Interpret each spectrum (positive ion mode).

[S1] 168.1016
108.0807: 100% [C7H10N+ loss of C2H4O2] | 84.9598: 53% | 168.1018: 32% [C9H14NO2+ precursor] | 102.9702: 14% | 150.0913: 10% [C9H12NO+ loss of H2O] | 120.9807: 7% | 122.0965: 3% | 109.0836: 3%
Likely formula C9H13NO2 ([M+H]+, ion C9H14NO2+). RT = 4.9 min

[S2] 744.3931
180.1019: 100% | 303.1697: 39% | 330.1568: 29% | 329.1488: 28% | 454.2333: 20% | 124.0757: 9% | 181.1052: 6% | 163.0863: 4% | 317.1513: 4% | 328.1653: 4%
Unknown. RT = 4.9 min

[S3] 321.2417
133.1010: 100% [C10H13+ loss of C10H20O3] | 207.1378: 61% [C13H19O2+ loss of C7H14O] | 119.0855: 58% [C9H11+] | 95.0855: 58% [C7H11+] | 161.1325: 58% [C12H17+ loss of C8H16O3] | 93.0699: 55% [C7H9+] | 107.0854: 54% [C8H11+] | 105.0699: 51% [C8H9+] | 147.1168: 50% [C11H15+ loss of C9H18O3] | 189.1634: 50% [C14H21+ loss of C6H12O3]
Likely formula C20H32O3 ([M+H]+, ion C20H33O3+). RT = 4.9 min.
Chance of each structure for C20H34O4 [M+H-H2O]+: 0.15 aphidicolin, CC1(CO)C(O)CCC2(C)C1CCC1CC3CC12CCC3(O)CO; 0.04 CC1CCC2C(C)(CO)C(O)CCC2(C)C12CCC1(CCOC1)O2; 0.81 something else

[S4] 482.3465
411.2899: 100% [C27H39O3+ loss of H9NO3] | 162.1124: 96% [C7H16NO3+] | 429.3006: 42% [C27H41O4+ loss of 2 H2O + NH3] | 145.1011: 28% [C11H13+] | 442.1182: 26% | 365.2844: 23% [C26H37O+ loss of CH11NO5] | 95.0854: 22% [C7H11+] | 329.2104: 21% | 447.3084: 20% [C27H43O5+ loss of H2O + NH3] | 169.1010: 19% [C13H13+]
Composition C27H48NO6+; not identified further. Class: Steroids and steroid derivatives. RT = 4.9 min

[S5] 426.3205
355.2631: 100% [C24H35O2+ loss of H9NO3] | 373.2737: 38% [C24H37O3+ loss of 2 H2O + NH3] | 356.2665: 12% | 213.1636: 7% [C16H21+] | 337.2519: 7% [C24H33O+ loss of H11NO4] | 245.1531: 6% | 159.1168: 5% [C12H15+] | 374.2772: 5% | 319.2414: 5% | 145.1011: 4% [C11H13+]
[M+NH4]+ of cholic acid (C24H40O5); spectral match. CC(CCC(=O)O)C1CCC2C3C(O)CC4CC(O)CCC4(C)C3CC(O)C12C. Compound class: Steroids and steroid derivatives. RT = 4.9 min

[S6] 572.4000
131.0703: 100% [C6H11O3+] | 59.0496: 84% [C3H7O+] | 103.0753: 15% [C5H11O2+] | 308.1436: 12% | 117.0909: 10% [C6H13O2+] | 438.2074: 9% | 189.1121: 5% [C9H17O4+] | 294.1282: 5% | 109.0448: 3% | 175.1331: 3%
Likely formula C27H54O11 ([M+NH4]+, ion C27H58NO11+). RT = 4.9 min.
Chance of each structure for C27H54O11 [M+NH4]+: 0.10 CC(O)COC(C)COC(C)COC(C)COC(C)COC(C)COC(C)COC(C)COC(C)C(=O)O (in silico); 0.08 CC(O)COC(C)COC(C)COC(C)C(=O)OC(C)COC(C)COC(C)COC(C)COC(C)CO; 0.07 CC(O)COC(C)COC(C)COC(C)COC(C)COC(C)COC(C)COC(C)COCCC(=O)O; 0.75 something else

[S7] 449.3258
413.3055: 100% [C27H41O3+ loss of 2 H2O] | 395.2949: 76% [C27H39O2+ loss of 3 H2O] | 213.1638: 22% [C16H21+] | 253.1946: 18% | 414.3090: 15% | 97.1011: 12% [C7H13+] | 197.1324: 12% [C15H17+] | 252.1870: 12% | 159.1169: 12% [C12H15+] | 109.1012: 12% [C8H13+]
Composition C27H45O5+; not identified further. Class: Steroids and steroid derivatives. RT = 5.0 min

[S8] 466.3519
413.3055: 100% [C27H41O3+ loss of 2 H2O + NH3] | 395.2953: 45% [C27H39O2+ loss of H9NO3] | 414.3083: 14% | 213.1638: 13% [C16H21+] | 253.1948: 8% [C19H25+] | 145.1038: 7% | 159.1196: 6% | 109.1036: 6% | 81.0720: 6% | 197.1325: 6% [C15H17+]
Composition C27H48NO5+; not identified further. Class: Steroids and steroid derivatives. RT = 5.0 min

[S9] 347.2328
347.2330: 100% [C20H31N2O3+ precursor] | 218.0812: 13% [C12H12NO3+ loss of C8H19N] | 221.0921: 12% [C11H13N2O3+ loss of C9H18] | 192.0654: 9% [C10H10NO3+ loss of C10H21N] | 149.0710: 9% [C8H9N2O+ loss of C12H22O2] | 330.2055: 6% [C20H28NO3+ loss of NH3] | 287.2111: 6% [C18H27N2O+ loss of C2H4O2] | 175.0866: 6% [C10H11N2O+ loss of C10H20O2] | 130.0651: 4% [C9H8N+] | 270.1850: 4% [C18H24NO+ loss of C2H7NO2]
Composition C20H31N2O3+; not identified further. RT = 5.0 min

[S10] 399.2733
81.0699: 100% [C6H9+] | 99.0804: 91% [C6H11O+] | 85.0648: 67% [C5H9O+] | 133.1010: 57% [C10H13+] | 327.2310: 49% [C22H31O2+ loss of H8O4] | 95.0854: 43% [C7H11+] | 345.2427: 34% [C22H33O3+ loss of 3 H2O] | 107.0854: 33% [C8H11+] | 147.1165: 33% [C11H15+] | 93.0698: 32% [C7H9+]
Likely formula C22H38O6 ([M+H]+, ion C22H39O6+). RT = 5.0 min

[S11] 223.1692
95.0855: 100% [C7H11+ loss of C7H12O2] | 149.0234: 98% | 81.0700: 78% [C6H9+ loss of C8H14O2] | 163.1483: 61% [C12H19+ loss of C2H4O2] | 93.0699: 60% [C7H9+ loss of C7H14O2] | 107.0855: 51% [C8H11+ loss of C6H12O2] | 147.1167: 47% [C11H15+ loss of C3H8O2] | 187.1483: 47% [C14H19+ loss of 2 H2O] | 109.1012: 46% [C8H13+ loss of C6H10O2] | 67.0545: 42% [C5H7+ loss of C9H16O2]
Composition C14H23O2+; not identified further. RT = 5.0 min

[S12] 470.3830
399.3255: 100% [C27H43O2+ loss of H9NO3] | 381.3149: 81% [C27H41O+ loss of H11NO4] | 417.3360: 55% [C27H45O3+ loss of 2 H2O + NH3] | 109.1011: 20% [C8H13+] | 145.1010: 20% [C11H13+] | 159.1167: 16% [C12H15+] | 253.1947: 13% [C19H25+] | 363.3045: 13% | 81.0699: 13% [C6H9+] | 400.3289: 13%
Likely formula C27H48O5 ([M+NH4]+, ion C27H52NO5+). Class: Steroids and steroid derivatives. RT = 5.1 min.
Chance of each structure for C27H48O5 [M+NH4]+: 0.14 5beta-Bufol, CC(CCCC(C)(O)CO)C1CCC2C3C(O)CC4CC(O)CCC4(C)C3CC(O)C12C; 0.08 5b-Cholestane-3a,7a,12a,24,25-pentol, CC(CCC(O)C(C)(C)O)C1CCC2C3C(O)CC4CC(O)CCC4(C)C3CC(O)C12C; 0.05 5b-Cholestane-3a,7a,12a,23R,25-pentol, CC(CC(O)CC(C)(C)O)C1CCC2C3C(O)CC4CC(O)CCC4(C)C3CC(O)C12C; 0.04 5beta-cholestane-3alpha,7alpha,12alpha,24,26-pentol, CC(CO)C(O)CCC(C)C1CCC2C3C(O)CC4CC(O)CCC4(C)C3CC(O)C12C; 0.69 something else

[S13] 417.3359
399.3256: 100% [C27H43O2+ loss of H2O] | 381.3149: 79% [C27H41O+ loss of 2 H2O] | 145.1011: 39% [C11H13+] | 109.1011: 37% [C8H13+] | 159.1167: 31% [C12H15+] | 81.0691: 25% [C6H9+] | 95.0854: 21% [C7H11+] | 253.1947: 21% | 417.3374: 21% [C27H45O3+ precursor] | 255.2104: 20% [C19H27+ loss of C8H18O3]
Composition C27H45O3+; not identified further. Class: Steroids and steroid derivatives. RT = 5.1 min

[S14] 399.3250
381.3150: 100% [C27H41O+ loss of H2O] | 399.3255: 58% [C27H43O2+ precursor] | 81.0700: 47% [C6H9+] | 109.1011: 41% [C8H13+] | 145.1011: 36% [C11H13+] | 159.1168: 32% [C12H15+] | 99.0804: 30% [C6H11O+] | 107.0855: 26% [C8H11+] | 95.0855: 26% [C7H11+] | 133.1012: 22% [C10H13+]
Composition C27H43O2+; not identified further. Class: Steroids and steroid derivatives. May be an in-source fragment of S12. RT = 5.1 min

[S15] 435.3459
399.3267: 100% [C27H43O2+ loss of 2 H2O] | 381.3161: 50% [C27H41O+ loss of 3 H2O] | 109.1012: 31% [C8H13+] | 81.0700: 28% [C6H9+] | 145.1012: 25% [C11H13+] | 159.1169: 25% [C12H15+] | 95.0854: 25% [C7H11+] | 107.0855: 23% [C8H11+] | 213.1636: 22% [C16H21+] | 255.2107: 20%
Composition C27H47O4+; not identified further. Class: Steroids and steroid derivatives. RT = 5.1 min

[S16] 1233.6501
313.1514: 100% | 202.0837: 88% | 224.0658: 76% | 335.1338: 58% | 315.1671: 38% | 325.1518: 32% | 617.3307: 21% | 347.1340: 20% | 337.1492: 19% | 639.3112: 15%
No confident match or formula. RT = 5.1 min

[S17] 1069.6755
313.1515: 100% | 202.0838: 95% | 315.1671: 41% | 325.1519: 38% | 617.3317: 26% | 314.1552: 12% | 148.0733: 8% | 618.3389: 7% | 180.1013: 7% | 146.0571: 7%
No confident match or formula. RT = 5.1 min

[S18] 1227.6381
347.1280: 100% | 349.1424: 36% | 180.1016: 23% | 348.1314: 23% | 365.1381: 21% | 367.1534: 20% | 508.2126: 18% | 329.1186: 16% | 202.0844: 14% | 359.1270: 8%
No annotation. RT = 5.1 min

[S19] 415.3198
397.3101: 100% [C27H41O2+ loss of H2O] | 145.1012: 16% [C11H13+] | 95.0855: 15% [C7H11+] | 398.3134: 15% | 415.3215: 13% [C27H43O3+ precursor] | 213.1637: 13% [C16H21+] | 159.1168: 13% [C12H15+] | 81.0700: 12% [C6H9+] | 133.1011: 11% [C10H13+] | 107.0855: 11% [C8H11+]
Composition C27H43O3+; not identified further. Class: Steroids and steroid derivatives. RT = 5.1 min

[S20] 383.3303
383.3311: 100% [C27H43O+ precursor] | 81.0700: 51% [C6H9+] | 95.0855: 42% [C7H11+] | 109.1012: 40% [C8H13+] | 255.2103: 34% [C19H27+ loss of C8H16O] | 107.0855: 29% [C8H11+] | 147.1167: 28% [C11H15+] | 161.1323: 26% [C12H17+] | 215.1793: 26% [C16H23+ loss of C11H20O] | 365.3198: 25% [C27H41+ loss of H2O]
Composition C27H43O+; not identified further. Class: Steroids and steroid derivatives. RT = 5.1 min

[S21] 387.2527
369.2422: 100% [C24H33O3+ loss of H2O] | 323.2362: 89% [C23H31O+ loss of CH2O2 + H2O] | 351.2336: 46% [C24H31O2+ loss of 2 H2O] | 97.0647: 31% [C6H9O+] | 109.0647: 30% [C7H9O+] | 145.1013: 28% [C11H13+] | 95.0855: 26% [C7H11+] | 105.0700: 25% [C8H9+] | 229.1080: 25% | 370.2465: 22%
Composition C24H35O4+; not identified further. Class: Steroids and steroid derivatives. RT = 5.1 min

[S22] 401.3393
383.3310: 100% [C27H43O+ loss of H2O] | 255.2108: 68% [C19H27+ loss of C8H18O2] | 81.0700: 61% [C6H9+] | 95.0856: 50% [C7H11+] | 109.1013: 41% [C8H13+] | 147.1166: 33% [C11H15+] | 133.1008: 33% [C10H13+] | 121.1013: 31% [C9H13+] | 145.1013: 31% [C11H13+] | 107.0853: 30% [C8H11+]
Composition C27H45O2+; not identified further. Class: Steroids and steroid derivatives. RT = 5.1 min

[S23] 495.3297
81.0700: 100% [C6H9+] | 99.0804: 56% [C6H11O+] | 95.0854: 56% [C7H11+] | 165.0910: 51% [C10H13O2+] | 495.3310: 48% [C28H47O7+ precursor] | 93.0698: 40% [C7H9+] | 107.0856: 39% [C8H11+] | 69.0702: 39% [C5H9+] | 119.0854: 38% [C9H11+] | 145.1012: 38% [C11H13+]
Composition C28H47O7+; not identified further. RT = 5.2 min.
Chance of each structure for C28H46O7 [M+H]+: 0.10 Pladienolide A, CCC(O)C(C)C1OC1CC(C)C=CC=C(C)C1OC(=O)CC(O)CCC(C)(O)C(O)C=CC1C; 0.07 CCC(O)C(C)C1OC1CC(C)C=CC=CC1OC(=O)C(C)C(O)CCC(C)(O)C(O)C=CC1C; 0.04 CCC(O)C(C)C1OC1CC(C)(O)C=CC=C(C)C1OC(=O)CC(O)CCC(C)(O)CC=CC1C; 0.03 CCC(O)C(C)C1OC1CC(C)C=CC=C(C)C1OC(=O)CC(O)CCC(C)(O)CCC(=O)C1C; 0.76 something else

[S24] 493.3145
493.3137: 100% [C28H45O7+ precursor] | 81.0700: 18% [C6H9+] | 95.0855: 14% [C7H11+] | 217.1227: 11% [C14H17O2+] | 119.0854: 10% [C9H11+] | 149.0959: 10% [C10H13O+] | 221.1532: 10% [C14H21O2+] | 93.0699: 9% [C7H9+] | 107.0857: 9% [C8H11+] | 99.0802: 9% [C6H11O+]
Ion formula probably C28H45O7+. RT = 5.2 min

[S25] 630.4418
131.0703: 100% [C6H11O3+] | 59.0496: 84% [C3H7O+] | 103.0753: 14% [C5H11O2+] | 117.0910: 11% [C6H13O2+] | 189.1123: 5% [C9H17O4+] | 175.1329: 4%
Likely formula C30H60O12 ([M+NH4]+, ion C30H64NO12+). RT = 5.2 min.
Chance of each structure for C30H60O12 [M+NH4]+: 0.11 CC(O)COC(C)COC(C)COC(C)COC(C)COC(C)COC(C)COC(C)COC(C)COC(C)C(=O)O (in silico); 0.04 CC(O)COC(C)COC(C)COC(C)COC(C)COC(C)COC(C)COC(C)COC(C)COCCC(=O)O; 0.85 something else

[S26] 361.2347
361.2352: 100% [C20H34NaO4+ precursor] | 139.0366: 31% [C5H8NaO3+] | 343.2251: 7% [C20H32NaO3+ loss of H2O] | 245.1872: 5% [C15H26NaO+ loss of C5H8O3] | 236.1639: 1% | 95.0859: 1%
Likely formula C20H34O4 ([M+Na]+, ion C20H34NaO4+). RT = 5.2 min

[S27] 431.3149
413.3058: 100% [C27H41O3+ loss of H2O] | 133.0647: 25% [C9H9O+] | 81.0700: 24% [C6H9+] | 145.1012: 22% [C11H13+] | 392.2469: 22% | 95.0856: 17% [C7H11+] | 159.1168: 17% [C12H15+] | 107.0856: 15% [C8H11+] | 109.1012: 14% [C8H13+] | 147.1170: 13% [C11H15+]
Composition C27H43O4+; not identified further. Class: Steroids and steroid derivatives. RT = 5.3 min

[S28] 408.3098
373.2737: 100% [C24H37O3+ loss of H2O + NH3] | 355.2632: 85% [C24H35O2+ loss of 2 H2O + NH3] | 327.2679: 46% [C23H35O+ loss of CH7NO3] | 309.2568: 32% [C23H33+ loss of CH9NO4] | 391.2844: 29% [C24H39O4+ loss of NH3] | 337.2521: 27% [C24H33O+ loss of H9NO3] | 147.1167: 15% [C11H15+] | 81.0700: 15% [C6H9+] | 215.1794: 14% [C16H23+ loss of C8H19NO4] | 161.1326: 14% [C12H17+]
Composition C24H42NO4+; not identified further. Class: Steroids and steroid derivatives. RT = 5.3 min

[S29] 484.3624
413.3053: 100% [C27H41O3+ loss of H9NO3] | 431.3167: 31% [C27H43O4+ loss of 2 H2O + NH3] | 414.3090: 12% | 159.1167: 8% [C12H15+] | 145.1011: 8% [C11H13+] | 95.0855: 7% [C7H11+] | 162.1125: 7% | 213.1635: 7% [C16H21+] | 367.2997: 7% | 81.0700: 7% [C6H9+]
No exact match. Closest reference: trihydroxycholestanoic acid, CC(CCCC(C)C1CCC2C3C(O)CC4CC(O)CCC4(C)C3CC(O)C12C)C(=O)O ([M+NH4]+ 468.3684), shifted by +15.9949 (+O). (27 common, 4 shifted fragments) So [M+NH4]+ of C27H46O6. Likely change: an extra oxygen (hydroxylated or oxidized form). The link is tentative. RT = 5.3 min

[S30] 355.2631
355.2634: 100% [C24H35O2+ precursor] | 309.2570: 39% [C23H33+ loss of CH2O2] | 337.2527: 27% [C24H33O+ loss of H2O] | 145.1010: 23% [C11H13+] | 159.1170: 20% [C12H15+ loss of C12H20O2] | 107.0856: 19% [C8H11+] | 147.1167: 19% [C11H15+] | 109.1012: 17% [C8H13+] | 95.0855: 17% [C7H11+] | 215.1796: 17% [C16H23+ loss of C8H12O2]
Composition C24H35O2+; not identified further. Class: Steroids and steroid derivatives. RT = 5.3 min

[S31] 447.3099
429.3008: 100% [C27H41O4+ loss of H2O] | 411.2897: 36% [C27H39O3+ loss of 2 H2O] | 393.2789: 17% [C27H37O2+ loss of 3 H2O] | 430.3047: 15% | 286.1923: 14% [C19H26O2+•] | 109.1011: 13% [C8H13+] | 81.0700: 9% [C6H9+] | 95.0853: 9% [C7H11+] | 267.1738: 7% | 107.0855: 7% [C8H11+]
Composition C27H43O5+; not identified further. Class: Steroids and steroid derivatives. RT = 5.3 min

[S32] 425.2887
81.0700: 100% [C6H9+] | 99.0804: 74% [C6H11O+] | 95.0855: 59% [C7H11+] | 85.0649: 56% [C5H9O+] | 93.0699: 51% [C7H9+] | 107.0853: 44% [C8H11+] | 133.1011: 42% [C10H13+] | 135.1166: 41% [C10H15+] | 69.0702: 39% [C5H9+] | 109.1012: 38% [C8H13+]
Likely formula C24H40O6 ([M+H]+, ion C24H41O6+). RT = 5.3 min.
Chance of each structure for C24H40O6 [M+H]+: 0.23 muqubilone, CC(=O)CCCC(C)(C)C(=O)CCC(C)=CCCC1(C)CCC(C(C)C(=O)O)OO1; 0.04 CCC1C(CCCCCCC2(C)CC(C)(CC(=O)O)OO2)C2C(O)C(O)C=C(C)C12; 0.73 something else

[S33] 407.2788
81.0701: 100% [C6H9+] | 107.0856: 86% [C8H11+] | 69.0701: 59% [C5H9+] | 99.0804: 55% [C6H11O+] | 149.0964: 54% [C10H13O+] | 95.0855: 45% [C7H11+] | 121.1013: 43% [C9H13+] | 93.0700: 39% [C7H9+] | 371.2589: 35% [C24H35O3+ loss of 2 H2O] | 133.1012: 35% [C10H13+]
Composition C24H39O5+; not identified further. RT = 5.3 min

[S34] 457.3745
457.3762: 100% [C24H49N4O4+ precursor] | 158.0923: 29% [C6H12N3O2+] | 175.1199: 15% | 70.0654: 13% [C4H8N+] | 116.0707: 13% [C5H10NO2+] | 422.3385: 11% [C24H44N3O3+ loss of H2O + NH3] | 112.0870: 10% [C5H10N3+] | 81.0699: 10% [C6H9+] | 121.1011: 9% [C9H13+] | 95.0856: 9% [C7H11+]
Likely formula C24H48N4O4 ([M+H]+, ion C24H49N4O4+). Class: Carboxylic acids and derivatives. RT = 5.3 min.
Chance of each structure for C24H48N4O4 [M+H]+: 0.08 CCCCCCCCCCCCCCCC(O)CC(=O)NC(CCCNC(=N)N)C(=O)O (in silico); 0.07 CCCCCCC(O)CCCCCCCCCCC(=O)NC(CCCNC(=N)N)C(=O)O (in silico); 0.85 something else

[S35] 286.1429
201.0545: 100% [C12H9O3+ (*C(=O)C=CC=Cc1ccc2c(c1)OCO2)] | 286.1431: 67% [C17H20NO3+ precursor] | 135.0439: 17% [C8H7O2+ loss of C9H13NO] | 112.0756: 7% [C6H10NO+ (*C(=O)N1CCCCC1)] | 202.0577: 5% | 171.0440: 5% [C11H7O2+ loss of C6H13NO] | 143.0491: 5% [C10H7O+ loss of C7H13NO2] | 173.0596: 4% [C11H9O2+ (*C=CC=Cc1ccc2c(c1)OCO2)] | 115.0540: 3% [C9H7+ loss of C8H13NO3] | 84.0808: 3% [C5H10N+ tetrahydropyridinium (piperidine type)]
C17H19NO3, seen as [M+H]+. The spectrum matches Piperine, O=C(C=CC=Cc1ccc2c(c1)OCO2)N1CCCCC1 (MSI level 2). Compound class: Alkaloids and derivatives. RT = 5.3 min

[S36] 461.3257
81.0700: 100% [C6H9+] | 95.0855: 92% [C7H11+] | 121.1012: 78% [C9H13+] | 149.0964: 67% [C10H13O+] | 69.0702: 67% [C5H9+] | 151.0754: 63% [C9H11O2+] | 93.0699: 63% [C7H9+] | 107.0855: 54% [C8H11+] | 193.1221: 53% [C12H17O2+] | 135.1168: 50% [C10H15+]
Composition C28H45O5+; not identified further. RT = 5.3 min

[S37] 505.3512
81.0700: 100% [C6H9+] | 95.0854: 84% [C7H11+] | 109.1012: 62% [C8H13+] | 69.0702: 57% [C5H9+] | 93.0698: 53% [C7H9+] | 67.0545: 52% [C5H7+] | 159.1168: 50% [C12H15+] | 99.0803: 48% [C6H11O+] | 121.1012: 46% [C9H13+] | 437.2654: 42%
Composition C30H49O6+; not identified further. RT = 5.3 min

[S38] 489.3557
489.3550: 100% [C30H49O5+ precursor] | 95.0855: 30% [C7H11+] | 81.0700: 25% [C6H9+] | 109.1013: 17% [C8H13+] | 162.1122: 16% | 99.0802: 15% [C6H11O+] | 119.0854: 15% [C9H11+] | 107.0857: 15% [C8H11+] | 133.1015: 15% [C10H13+] | 69.0702: 14% [C5H9+]
Composition C30H49O5+; not identified further. Class: Prenol lipids. RT = 5.4 min

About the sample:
Species: Homo sapiens
Mass spectrometer: Q Exactive
Preparation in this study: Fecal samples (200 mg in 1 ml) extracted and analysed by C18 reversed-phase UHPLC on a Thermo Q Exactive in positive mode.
Sample metadata: method: C18 RP UHPLC positive, Q Exactive; treatment: stored dry (no buffer); material: stool
Dataset: Neurogerm Core buffer-stored samples.
Tags: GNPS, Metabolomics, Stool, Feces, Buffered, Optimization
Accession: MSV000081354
